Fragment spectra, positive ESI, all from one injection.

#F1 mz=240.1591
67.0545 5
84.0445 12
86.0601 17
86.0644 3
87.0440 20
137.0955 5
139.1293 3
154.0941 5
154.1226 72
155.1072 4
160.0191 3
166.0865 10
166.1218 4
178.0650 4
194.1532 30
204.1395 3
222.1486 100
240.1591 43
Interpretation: Ion formula C13H22NO3+; adduct and structure open. Confidence 1.00. Eluted at 3.7 min.
Fragment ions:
m/z 67.0545 C5H7+
m/z 84.0445 C4H6NO+
m/z 86.0601 C4H8NO+
m/z 87.0440 C4H7O2+
m/z 137.0955 C9H13O+
m/z 154.1226 C9H16NO+ (loss of C4H6O2)
m/z 166.0865 C9H12NO2+ (loss of C4H10O)
m/z 194.1532 C12H20NO+ (loss of CH2O2)
m/z 222.1486 C13H20NO2+ (loss of H2O)
m/z 240.1591 C13H22NO3+ precursor

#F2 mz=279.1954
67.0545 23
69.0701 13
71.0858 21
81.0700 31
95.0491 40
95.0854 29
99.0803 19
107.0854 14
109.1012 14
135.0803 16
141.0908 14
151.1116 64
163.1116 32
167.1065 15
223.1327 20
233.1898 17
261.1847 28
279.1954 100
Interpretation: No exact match. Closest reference: FA 18:3;O2 ([M+H-H2O]+ 293.2111), shifted by -14.0157 (-CH2). That gives C17H27O3+. Treat the relationship as a lead only. Eluted at 5.0 min.
Fragment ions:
m/z 67.0545 C5H7+
m/z 69.0701 C5H9+
m/z 71.0858 C5H11+
m/z 81.0700 C6H9+
m/z 95.0491 C6H7O+
m/z 95.0854 C7H11+
m/z 99.0803 C6H11O+
m/z 107.0854 C8H11+
m/z 109.1012 C8H13+
m/z 135.0803 C9H11O+
m/z 151.1116 C10H15O+
m/z 163.1116 C11H15O+
m/z 223.1327 C13H19O3+ (loss of C4H8)
m/z 261.1847 C17H25O2+ (loss of H2O)
m/z 279.1954 C17H27O3+ precursor

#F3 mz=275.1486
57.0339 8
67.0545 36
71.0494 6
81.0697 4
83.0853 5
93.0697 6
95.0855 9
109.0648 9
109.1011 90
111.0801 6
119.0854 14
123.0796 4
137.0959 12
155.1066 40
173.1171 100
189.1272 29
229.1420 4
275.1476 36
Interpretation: Tentative composition C13H23O6+. Confidence 0.88. Eluted at 2.9 min.
Fragment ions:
m/z 57.0339 C3H5O+
m/z 67.0545 C5H7+
m/z 71.0494 C4H7O+
m/z 81.0697 C6H9+
m/z 83.0853 C6H11+
m/z 93.0697 C7H9+
m/z 95.0855 C7H11+
m/z 109.0648 C7H9O+
m/z 109.1011 C8H13+
m/z 111.0801 C7H11O+
m/z 119.0854 C9H11+
m/z 123.0796 C8H11O+
m/z 137.0959 C9H13O+
m/z 155.1066 C9H15O2+
m/z 173.1171 C9H17O3+
m/z 275.1476 C13H23O6+ precursor

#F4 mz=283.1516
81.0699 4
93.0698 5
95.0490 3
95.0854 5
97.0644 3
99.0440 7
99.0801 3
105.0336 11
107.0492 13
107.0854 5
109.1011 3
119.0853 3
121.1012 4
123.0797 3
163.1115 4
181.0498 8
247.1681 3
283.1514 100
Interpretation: Ion formula C13H24NaO5+; adduct and structure open. Another ion of the same compound would help confirm this. Confidence 0.97. Eluted at 4.4 min.
Fragment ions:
m/z 81.0699 C6H9+
m/z 93.0698 C7H9+
m/z 95.0490 C6H7O+
m/z 95.0854 C7H11+
m/z 97.0644 C6H9O+
m/z 99.0440 C5H7O2+
m/z 99.0801 C6H11O+
m/z 105.0336 C7H5O+
m/z 107.0492 C7H7O+
m/z 107.0854 C8H11+
m/z 109.1011 C8H13+
m/z 119.0853 C9H11+
m/z 123.0797 C8H11O+
m/z 163.1115 C11H15O+
m/z 283.1514 C13H24NaO5+ precursor

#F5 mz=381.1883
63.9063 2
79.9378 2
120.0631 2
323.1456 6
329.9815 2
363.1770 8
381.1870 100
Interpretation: Ion formula C18H30NaO7+; adduct and structure open. Confidence 0.90. Eluted at 2.8 min.
Fragment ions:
m/z 323.1456 C15H24NaO6+ (loss of C3H6O)
m/z 363.1770 C18H28NaO6+ (loss of H2O)
m/z 381.1870 C18H30NaO7+ precursor

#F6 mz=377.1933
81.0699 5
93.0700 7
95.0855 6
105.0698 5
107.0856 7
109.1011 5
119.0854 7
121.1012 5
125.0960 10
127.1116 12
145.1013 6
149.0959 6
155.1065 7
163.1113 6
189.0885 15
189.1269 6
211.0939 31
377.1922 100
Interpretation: Ion formula C19H30NaO6+; adduct and structure open. Another ion of the same compound would help confirm this. Confidence 0.96. Eluted at 5.0 min.
Fragment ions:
m/z 81.0699 C6H9+
m/z 93.0700 C7H9+
m/z 95.0855 C7H11+
m/z 105.0698 C8H9+
m/z 107.0856 C8H11+
m/z 109.1011 C8H13+
m/z 119.0854 C9H11+
m/z 125.0960 C8H13O+
m/z 127.1116 C8H15O+
m/z 145.1013 C11H13+
m/z 149.0959 C10H13O+
m/z 155.1065 C9H15O2+
m/z 163.1113 C11H15O+
m/z 189.0885 C10H14NaO2+
m/z 189.1269 C13H17O+
m/z 211.0939 C9H16NaO4+
m/z 377.1922 C19H30NaO6+ precursor

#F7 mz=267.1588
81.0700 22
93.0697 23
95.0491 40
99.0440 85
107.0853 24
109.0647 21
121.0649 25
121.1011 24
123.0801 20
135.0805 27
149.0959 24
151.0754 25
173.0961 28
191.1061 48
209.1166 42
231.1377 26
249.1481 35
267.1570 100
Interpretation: Not annotated. Eluted at 3.6 min.

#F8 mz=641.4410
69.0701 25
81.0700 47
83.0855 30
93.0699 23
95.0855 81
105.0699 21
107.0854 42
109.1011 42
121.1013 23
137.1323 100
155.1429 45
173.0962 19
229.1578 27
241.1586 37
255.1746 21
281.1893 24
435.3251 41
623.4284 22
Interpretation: Tentative composition C39H61O7+. Another ion of the same compound would help confirm this. Confidence 0.79. Eluted at 6.4 min.
Fragment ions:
m/z 69.0701 C5H9+
m/z 81.0700 C6H9+
m/z 83.0855 C6H11+
m/z 93.0699 C7H9+
m/z 95.0855 C7H11+
m/z 105.0699 C8H9+
m/z 107.0854 C8H11+
m/z 109.1011 C8H13+
m/z 137.1323 C10H17+
m/z 155.1429 C10H19O+
m/z 173.0962 C12H13O+
m/z 229.1578 C16H21O+
m/z 241.1586 C17H21O+
m/z 255.1746 C18H23O+
m/z 281.1893 C20H25O+
m/z 435.3251 C30H43O2+
m/z 623.4284 C39H59O6+ (loss of H2O)

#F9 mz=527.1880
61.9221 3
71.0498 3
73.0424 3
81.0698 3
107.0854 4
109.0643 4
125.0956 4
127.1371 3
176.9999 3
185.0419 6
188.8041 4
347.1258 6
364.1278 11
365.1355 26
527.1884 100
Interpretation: Ion C26H32NaO10+, likely [M+Na]+ of C26H32O10; structure open. Confidence 0.93. Eluted at 4.3 min.
Fragment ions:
m/z 71.0498 C4H7O+
m/z 81.0698 C6H9+
m/z 107.0854 C8H11+
m/z 109.0643 C7H9O+
m/z 125.0956 C8H13O+
m/z 176.9999 C3H6NaO7+
m/z 185.0419 C6H10NaO5+
m/z 347.1258 C20H20NaO4+
m/z 364.1278 C20H21NaO5+•
m/z 365.1355 C20H22NaO5+
m/z 527.1884 C26H32NaO10+ precursor

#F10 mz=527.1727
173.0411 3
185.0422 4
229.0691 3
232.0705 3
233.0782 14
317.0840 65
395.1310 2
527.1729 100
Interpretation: Ion C22H32NaO13+, likely [M+Na]+ of C22H32O13; structure open. Class: Organooxygen compounds. Confidence 0.97. Eluted at 2.7 min.
Candidates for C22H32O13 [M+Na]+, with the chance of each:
CCC(=O)c1cc(OC)c(OC2OC(COC3OCC(O)(CO)C3O)C(O)C(O)C2O)c(OC)c1 (in silico), p=0.15
COc1cc(C=CCO)cc(OC)c1OC1OC(COC2OCC(O)(CO)C2O)C(O)C(O)C1O, p=0.04
CCC(=O)c1cc(OC)c(OC2OC(COC3(O)COCC3(O)CO)C(O)C(O)C2O)c(OC)c1 (in silico), p=0.03
other, p=0.78
Fragment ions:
m/z 173.0411 C5H10NaO5+
m/z 185.0422 C6H10NaO5+
m/z 229.0691 C8H14NaO6+
m/z 233.0782 C11H14NaO4+
m/z 317.0840 C11H18NaO9+
m/z 527.1729 C22H32NaO13+ precursor

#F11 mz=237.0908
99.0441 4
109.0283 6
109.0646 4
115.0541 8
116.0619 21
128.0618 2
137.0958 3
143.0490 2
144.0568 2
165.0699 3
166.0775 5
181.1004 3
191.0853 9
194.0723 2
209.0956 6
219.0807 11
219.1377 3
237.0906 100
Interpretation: Ion formula C16H13O2+; adduct and structure open. Confidence 0.99. Eluted at 2.9 min.
Fragment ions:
m/z 99.0441 C5H7O2+
m/z 109.0283 C6H5O2+
m/z 115.0541 C9H7+
m/z 116.0619 C9H8+•
m/z 128.0618 C10H8+•
m/z 143.0490 C10H7O+ (loss of C6H6O)
m/z 144.0568 C10H8O+•
m/z 165.0699 C13H9+ (loss of C3H4O2)
m/z 166.0775 C13H10+•
m/z 181.1004 C14H13+ (loss of C2O2)
m/z 191.0853 C15H11+ (loss of CH2O2)
m/z 194.0723 C14H10O+•
m/z 209.0956 C15H13O+ (loss of CO)
m/z 219.0807 C16H11O+ (loss of H2O)
m/z 237.0906 C16H13O2+ precursor

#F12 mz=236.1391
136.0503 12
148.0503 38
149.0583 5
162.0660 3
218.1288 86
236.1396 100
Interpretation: Ion formula C12H18N3O2+; adduct and structure open. Confidence 1.00. Eluted at 3.0 min.
Fragment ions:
m/z 136.0503 C6H6N3O+
m/z 148.0503 C7H6N3O+ (loss of C5H12O)
m/z 218.1288 C12H16N3O+ (loss of H2O)
m/z 236.1396 C12H18N3O2+ precursor

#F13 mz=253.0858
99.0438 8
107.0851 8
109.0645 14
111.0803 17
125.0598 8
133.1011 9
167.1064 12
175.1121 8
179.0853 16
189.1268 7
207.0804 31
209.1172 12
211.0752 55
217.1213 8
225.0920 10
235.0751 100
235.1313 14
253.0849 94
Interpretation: Ion formula C16H13O3+; adduct and structure open. Confidence 1.00. Eluted at 3.1 min.
Fragment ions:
m/z 99.0438 C5H7O2+
m/z 179.0853 C14H11+ (loss of C2H2O3)
m/z 207.0804 C15H11O+ (loss of CH2O2)
m/z 211.0752 C14H11O2+ (loss of C2H2O)
m/z 235.0751 C16H11O2+ (loss of H2O)
m/z 253.0849 C16H13O3+ precursor

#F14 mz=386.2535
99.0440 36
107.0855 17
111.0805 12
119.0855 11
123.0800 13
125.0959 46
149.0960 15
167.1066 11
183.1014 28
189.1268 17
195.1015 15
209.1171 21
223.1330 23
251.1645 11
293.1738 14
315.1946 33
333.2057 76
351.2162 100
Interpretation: Tentative composition C20H36NO6+. Confidence 0.85. Eluted at 4.3 min.
Fragment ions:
m/z 99.0440 C5H7O2+
m/z 107.0855 C8H11+
m/z 111.0805 C7H11O+
m/z 119.0855 C9H11+
m/z 123.0800 C8H11O+
m/z 125.0959 C8H13O+
m/z 149.0960 C10H13O+
m/z 167.1066 C10H15O2+
m/z 183.1014 C10H15O3+
m/z 189.1268 C13H17O+
m/z 195.1015 C11H15O3+
m/z 209.1171 C12H17O3+
m/z 223.1330 C13H19O3+
m/z 251.1645 C15H23O3+
m/z 293.1738 C17H25O4+ (loss of C3H11NO2)
m/z 315.1946 C20H27O3+ (loss of H9NO3)
m/z 333.2057 C20H29O4+ (loss of 2 H2O + NH3)
m/z 351.2162 C20H31O5+ (loss of H2O + NH3)

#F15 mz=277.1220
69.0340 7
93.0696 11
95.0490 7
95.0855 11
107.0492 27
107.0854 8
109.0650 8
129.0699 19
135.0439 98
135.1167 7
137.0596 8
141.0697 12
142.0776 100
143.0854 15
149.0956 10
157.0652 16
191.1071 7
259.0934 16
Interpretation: Ion formula C19H17O2+; adduct and structure open. Confidence 0.99. Eluted at 2.7 min.
Fragment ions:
m/z 69.0340 C4H5O+
m/z 93.0696 C7H9+
m/z 95.0490 C6H7O+
m/z 95.0855 C7H11+
m/z 107.0492 C7H7O+
m/z 107.0854 C8H11+
m/z 109.0650 C7H9O+
m/z 129.0699 C10H9+
m/z 135.0439 C8H7O2+
m/z 137.0596 C8H9O2+
m/z 141.0697 C11H9+
m/z 142.0776 C11H10+•
m/z 143.0854 C11H11+
m/z 157.0652 C11H9O+

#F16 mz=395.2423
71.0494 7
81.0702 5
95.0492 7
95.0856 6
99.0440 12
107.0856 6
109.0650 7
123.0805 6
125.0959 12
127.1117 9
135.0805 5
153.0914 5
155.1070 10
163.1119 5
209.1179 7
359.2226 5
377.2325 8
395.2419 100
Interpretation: Tentative composition C22H35O6+. Confidence 0.67. Eluted at 4.0 min.
Fragment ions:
m/z 71.0494 C4H7O+
m/z 81.0702 C6H9+
m/z 95.0492 C6H7O+
m/z 95.0856 C7H11+
m/z 99.0440 C5H7O2+
m/z 107.0856 C8H11+
m/z 109.0650 C7H9O+
m/z 123.0805 C8H11O+
m/z 125.0959 C8H13O+
m/z 127.1117 C8H15O+
m/z 135.0805 C9H11O+
m/z 153.0914 C9H13O2+
m/z 155.1070 C9H15O2+
m/z 163.1119 C11H15O+
m/z 209.1179 C12H17O3+
m/z 377.2325 C22H33O5+ (loss of H2O)
m/z 395.2419 C22H35O6+ precursor

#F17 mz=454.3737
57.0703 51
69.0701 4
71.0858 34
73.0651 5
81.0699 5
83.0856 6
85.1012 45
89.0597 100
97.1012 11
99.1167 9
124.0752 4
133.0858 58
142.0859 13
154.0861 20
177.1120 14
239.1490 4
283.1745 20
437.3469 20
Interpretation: Ion formula C23H52NO7+; adduct and structure open. Confidence 1.00. Eluted at 6.4 min.
Fragment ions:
m/z 57.0703 C4H9+
m/z 71.0858 C5H11+
m/z 73.0651 C4H9O+
m/z 81.0699 C6H9+
m/z 83.0856 C6H11+
m/z 85.1012 C6H13+
m/z 89.0597 C4H9O2+
m/z 97.1012 C7H13+
m/z 99.1167 C7H15+
m/z 133.0858 C6H13O3+
m/z 154.0861 C8H12NO2+
m/z 177.1120 C8H17O4+
m/z 283.1745 C12H27O7+
m/z 437.3469 C23H49O7+ (loss of NH3)

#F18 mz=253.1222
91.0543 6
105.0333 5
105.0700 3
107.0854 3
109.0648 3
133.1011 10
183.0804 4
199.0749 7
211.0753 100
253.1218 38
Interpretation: Ion formula C17H17O2+; adduct and structure open. Confidence 0.99. Eluted at 3.7 min.
Fragment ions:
m/z 91.0543 C7H7+
m/z 105.0333 C7H5O+
m/z 133.1011 C10H13+
m/z 199.0749 C13H11O2+ (loss of C4H6)
m/z 211.0753 C14H11O2+ (loss of C3H6)
m/z 253.1218 C17H17O2+ precursor

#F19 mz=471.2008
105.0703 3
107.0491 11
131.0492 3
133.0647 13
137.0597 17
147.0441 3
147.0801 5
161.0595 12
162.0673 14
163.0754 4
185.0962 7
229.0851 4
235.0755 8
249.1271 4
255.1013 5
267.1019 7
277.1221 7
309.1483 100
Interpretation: Tentative composition C26H31O8+. Confidence 0.75. Eluted at 4.2 min.
Fragment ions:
m/z 107.0491 C7H7O+
m/z 133.0647 C9H9O+
m/z 137.0597 C8H9O2+
m/z 147.0801 C10H11O+
m/z 161.0595 C10H9O2+
m/z 162.0673 C10H10O2+•
m/z 185.0962 C13H13O+
m/z 235.0755 C16H11O2+
m/z 255.1013 C16H15O3+
m/z 267.1019 C17H15O3+
m/z 277.1221 C19H17O2+
m/z 309.1483 C20H21O3+

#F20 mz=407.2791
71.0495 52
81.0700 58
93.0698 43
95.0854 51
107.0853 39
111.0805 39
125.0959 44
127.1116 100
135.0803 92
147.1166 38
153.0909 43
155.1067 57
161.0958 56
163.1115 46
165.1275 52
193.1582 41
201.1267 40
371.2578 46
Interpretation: Ion formula C24H39O5+; adduct and structure open. Confidence 0.97. Eluted at 4.8 min.
Fragment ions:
m/z 71.0495 C4H7O+
m/z 81.0700 C6H9+
m/z 93.0698 C7H9+
m/z 95.0854 C7H11+
m/z 107.0853 C8H11+
m/z 111.0805 C7H11O+
m/z 125.0959 C8H13O+
m/z 127.1116 C8H15O+
m/z 135.0803 C9H11O+
m/z 147.1166 C11H15+
m/z 153.0909 C9H13O2+
m/z 155.1067 C9H15O2+
m/z 161.0958 C11H13O+
m/z 163.1115 C11H15O+
m/z 165.1275 C11H17O+
m/z 193.1582 C13H21O+
m/z 201.1267 C14H17O+
m/z 371.2578 C24H35O3+ (loss of 2 H2O)

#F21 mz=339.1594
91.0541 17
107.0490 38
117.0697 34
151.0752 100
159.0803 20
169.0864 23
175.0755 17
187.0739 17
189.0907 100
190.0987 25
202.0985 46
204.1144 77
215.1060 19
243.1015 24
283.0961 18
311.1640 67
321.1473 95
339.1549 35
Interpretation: Ion formula C21H23O4+; adduct and structure open. Confidence 0.99. Eluted at 4.3 min.
Fragment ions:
m/z 91.0541 C7H7+
m/z 107.0490 C7H7O+
m/z 117.0697 C9H9+
m/z 151.0752 C9H11O2+
m/z 159.0803 C11H11O+
m/z 169.0864 C9H13O3+
m/z 175.0755 C11H11O2+
m/z 189.0907 C12H13O2+
m/z 190.0987 C12H14O2+•
m/z 202.0985 C13H14O2+•
m/z 204.1144 C13H16O2+•
m/z 215.1060 C14H15O2+
m/z 243.1015 C15H15O3+ (loss of C6H8O)
m/z 283.0961 C17H15O4+ (loss of C4H8)
m/z 311.1640 C20H23O3+ (loss of CO)
m/z 321.1473 C21H21O3+ (loss of H2O)
m/z 339.1549 C21H23O4+ precursor

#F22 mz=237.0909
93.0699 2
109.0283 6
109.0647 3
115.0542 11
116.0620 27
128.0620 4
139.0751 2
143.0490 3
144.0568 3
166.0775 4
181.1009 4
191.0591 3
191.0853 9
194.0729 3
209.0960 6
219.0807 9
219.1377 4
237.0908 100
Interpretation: Ion formula C16H13O2+; adduct and structure open. Confidence 0.99. Eluted at 3.6 min.
Fragment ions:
m/z 109.0283 C6H5O2+
m/z 115.0542 C9H7+
m/z 116.0620 C9H8+•
m/z 128.0620 C10H8+•
m/z 143.0490 C10H7O+ (loss of C6H6O)
m/z 144.0568 C10H8O+•
m/z 166.0775 C13H10+•
m/z 181.1009 C14H13+ (loss of C2O2)
m/z 191.0853 C15H11+ (loss of CH2O2)
m/z 209.0960 C15H13O+ (loss of CO)
m/z 219.0807 C16H11O+ (loss of H2O)
m/z 237.0908 C16H13O2+ precursor

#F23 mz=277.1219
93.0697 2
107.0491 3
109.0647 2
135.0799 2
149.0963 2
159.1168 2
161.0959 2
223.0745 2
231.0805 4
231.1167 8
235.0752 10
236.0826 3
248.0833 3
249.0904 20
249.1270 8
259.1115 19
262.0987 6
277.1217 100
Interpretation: Ion formula C19H17O2+; adduct and structure open. Confidence 1.00. Eluted at 3.1 min.
Fragment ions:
m/z 93.0697 C7H9+
m/z 107.0491 C7H7O+
m/z 109.0647 C7H9O+
m/z 135.0799 C9H11O+
m/z 161.0959 C11H13O+
m/z 223.0745 C15H11O2+ (loss of C4H6)
m/z 231.0805 C17H11O+ (loss of C2H6O)
m/z 231.1167 C18H15+ (loss of CH2O2)
m/z 235.0752 C16H11O2+ (loss of C3H6)
m/z 236.0826 C16H12O2+•
m/z 248.0833 C17H12O2+•
m/z 249.0904 C17H13O2+ (loss of C2H4)
m/z 249.1270 C18H17O+ (loss of CO)
m/z 259.1115 C19H15O+ (loss of H2O)
m/z 262.0987 C18H14O2+•
m/z 277.1217 C19H17O2+ precursor

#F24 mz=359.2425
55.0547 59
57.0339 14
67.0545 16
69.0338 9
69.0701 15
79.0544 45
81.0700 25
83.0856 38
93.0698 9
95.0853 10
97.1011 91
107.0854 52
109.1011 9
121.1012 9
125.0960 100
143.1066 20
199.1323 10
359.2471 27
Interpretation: Ion formula C19H35O6+; adduct and structure open. Another ion of the same compound would help confirm this. Confidence 0.96. Eluted at 4.2 min.
Fragment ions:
m/z 55.0547 C4H7+
m/z 57.0339 C3H5O+
m/z 67.0545 C5H7+
m/z 69.0338 C4H5O+
m/z 69.0701 C5H9+
m/z 79.0544 C6H7+
m/z 81.0700 C6H9+
m/z 83.0856 C6H11+
m/z 93.0698 C7H9+
m/z 95.0853 C7H11+
m/z 97.1011 C7H13+
m/z 107.0854 C8H11+
m/z 109.1011 C8H13+
m/z 125.0960 C8H13O+
m/z 143.1066 C8H15O2+
m/z 199.1323 C11H19O3+

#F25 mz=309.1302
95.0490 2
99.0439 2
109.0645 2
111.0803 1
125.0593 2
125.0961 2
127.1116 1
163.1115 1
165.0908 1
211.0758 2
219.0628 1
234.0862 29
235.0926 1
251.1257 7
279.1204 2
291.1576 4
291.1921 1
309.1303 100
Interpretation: Ion C14H22NaO6+, likely [M+Na]+ of C14H22O6; structure open. Confidence 0.96. Eluted at 2.7 min.
Candidates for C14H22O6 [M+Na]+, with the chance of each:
COc1cc(CCCO)cc(OC)c1OC(CO)CO, p=0.52
other, p=0.48
Fragment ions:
m/z 95.0490 C6H7O+
m/z 99.0439 C5H7O2+
m/z 109.0645 C7H9O+
m/z 111.0803 C7H11O+
m/z 125.0593 C7H9O2+
m/z 125.0961 C8H13O+
m/z 127.1116 C8H15O+
m/z 163.1115 C11H15O+
m/z 165.0908 C10H13O2+
m/z 219.0628 C10H12NaO4+ (loss of C4H10O2)
m/z 234.0862 C11H15NaO4+•
m/z 251.1257 C12H20NaO4+ (loss of C2H2O2)
m/z 279.1204 C13H20NaO5+ (loss of CH2O)
m/z 309.1303 C14H22NaO6+ precursor

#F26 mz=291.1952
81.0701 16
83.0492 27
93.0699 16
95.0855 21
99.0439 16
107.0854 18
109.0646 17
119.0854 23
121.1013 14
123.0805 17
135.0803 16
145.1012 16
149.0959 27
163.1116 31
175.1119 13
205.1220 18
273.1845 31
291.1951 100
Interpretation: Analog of Normethandrone (CC1(O)CCC2C3CCC4=CC(=O)CCC4C3CCC21C); mass difference +1.9793, +O -CH2. Formula C18H26O3, [M+H]+. The formula is firmer than the structure. Eluted at 4.1 min.
Fragment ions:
m/z 81.0701 C6H9+
m/z 83.0492 C5H7O+
m/z 93.0699 C7H9+
m/z 95.0855 C7H11+
m/z 107.0854 C8H11+
m/z 109.0646 C7H9O+
m/z 119.0854 C9H11+
m/z 123.0805 C8H11O+
m/z 135.0803 C9H11O+
m/z 145.1012 C11H13+
m/z 149.0959 C10H13O+
m/z 163.1116 C11H15O+
m/z 175.1119 C12H15O+
m/z 273.1845 C18H25O2+ (loss of H2O)
m/z 291.1951 C18H27O3+ precursor

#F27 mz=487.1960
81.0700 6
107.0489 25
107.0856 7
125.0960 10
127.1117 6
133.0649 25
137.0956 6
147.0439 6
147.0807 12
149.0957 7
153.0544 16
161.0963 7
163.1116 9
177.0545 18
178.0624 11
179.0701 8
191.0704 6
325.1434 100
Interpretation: Precursor ion composition C26H31O9+; no structure assigned. Eluted at 4.3 min.
Fragment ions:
m/z 81.0700 C6H9+
m/z 107.0489 C7H7O+
m/z 107.0856 C8H11+
m/z 125.0960 C8H13O+
m/z 127.1117 C8H15O+
m/z 133.0649 C9H9O+
m/z 137.0956 C9H13O+
m/z 147.0439 C9H7O2+
m/z 147.0807 C10H11O+
m/z 149.0957 C10H13O+
m/z 153.0544 C8H9O3+
m/z 161.0963 C11H13O+
m/z 163.1116 C11H15O+
m/z 177.0545 C10H9O3+
m/z 178.0624 C10H10O3+•
m/z 179.0701 C10H11O3+
m/z 191.0704 C11H11O3+
m/z 325.1434 C20H21O4+

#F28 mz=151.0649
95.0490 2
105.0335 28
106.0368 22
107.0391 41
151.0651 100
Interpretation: Not annotated. Eluted at 5.8 min.

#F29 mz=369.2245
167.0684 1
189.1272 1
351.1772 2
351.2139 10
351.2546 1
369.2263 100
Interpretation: Ion formula C18H34NaO6+; adduct and structure open. Confidence 0.98. Eluted at 2.6 min.
Fragment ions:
m/z 167.0684 C7H12NaO3+
m/z 189.1272 C13H17O+
m/z 351.2139 C18H32NaO5+ (loss of H2O)
m/z 369.2263 C18H34NaO6+ precursor

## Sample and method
Source given for the study: environmental samples
Instrument: Q Exactive
Method: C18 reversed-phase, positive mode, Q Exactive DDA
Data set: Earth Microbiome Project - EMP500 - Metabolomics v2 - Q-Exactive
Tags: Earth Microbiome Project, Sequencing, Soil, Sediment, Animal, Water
